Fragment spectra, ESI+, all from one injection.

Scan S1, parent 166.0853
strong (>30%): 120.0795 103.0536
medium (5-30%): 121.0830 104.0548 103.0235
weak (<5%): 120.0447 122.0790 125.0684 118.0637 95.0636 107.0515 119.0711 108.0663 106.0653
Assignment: Phenylalanine, NC(Cc1ccccc1)C(=O)O; C9H11NO2, [M+H]+. No standard was run. Elutes at 0.5 min.
Annotated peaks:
- 120.0795 C8H10N+ phenylalanine immonium
- 120.0447 C7H6NO+ (loss of C2H6O)
- 103.0536 C8H7+ (loss of CH5NO2)
Candidates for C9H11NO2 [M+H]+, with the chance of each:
- 0.91 Phenylalanine, NC(Cc1ccccc1)C(=O)O
- 0.09 something else

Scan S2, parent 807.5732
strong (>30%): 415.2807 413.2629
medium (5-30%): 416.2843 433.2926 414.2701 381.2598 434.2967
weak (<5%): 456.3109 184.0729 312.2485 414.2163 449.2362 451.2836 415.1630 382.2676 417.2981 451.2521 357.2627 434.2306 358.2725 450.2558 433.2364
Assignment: Composition C48H80NaO8+; not identified further. Elutes at 5.7 min.

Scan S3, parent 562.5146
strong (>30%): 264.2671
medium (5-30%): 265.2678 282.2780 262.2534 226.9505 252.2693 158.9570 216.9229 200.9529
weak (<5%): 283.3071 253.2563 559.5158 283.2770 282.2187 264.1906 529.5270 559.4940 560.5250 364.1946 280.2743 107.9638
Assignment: [M+H]+ of Cer 18:1;O2/18:2, C36H67NO3 (rule-based lipid annotation). Double-bond positions are not determined. Elutes at 9.1 min.
Annotated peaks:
- 282.2780 C18H36NO+
- 264.2671 C18H34N+
- 262.2534 C18H32N+

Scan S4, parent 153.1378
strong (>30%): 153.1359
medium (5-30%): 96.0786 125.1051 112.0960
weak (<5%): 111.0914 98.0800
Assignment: Composition C9H17N2+; not identified further. Elutes at 11.1 min.
Annotated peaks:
- 153.1359 C9H17N2+ precursor
- 125.1051 C7H13N2+ (loss of C2H4)
- 111.0914 C6H11N2+ (loss of C3H6)
- 96.0786 C6H10N+ (loss of C3H7N)

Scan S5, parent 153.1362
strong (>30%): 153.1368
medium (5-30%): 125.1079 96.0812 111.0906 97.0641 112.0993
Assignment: Composition C9H17N2+; not identified further. Elutes at 11.2 min.
Annotated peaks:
- 153.1368 C9H17N2+ precursor
- 125.1079 C7H13N2+ (loss of C2H4)
- 111.0906 C6H11N2+ (loss of C3H6)
- 96.0812 C6H10N+ (loss of C3H7N)

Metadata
Source given for the study: animalia
MS platform: maXis
Preparation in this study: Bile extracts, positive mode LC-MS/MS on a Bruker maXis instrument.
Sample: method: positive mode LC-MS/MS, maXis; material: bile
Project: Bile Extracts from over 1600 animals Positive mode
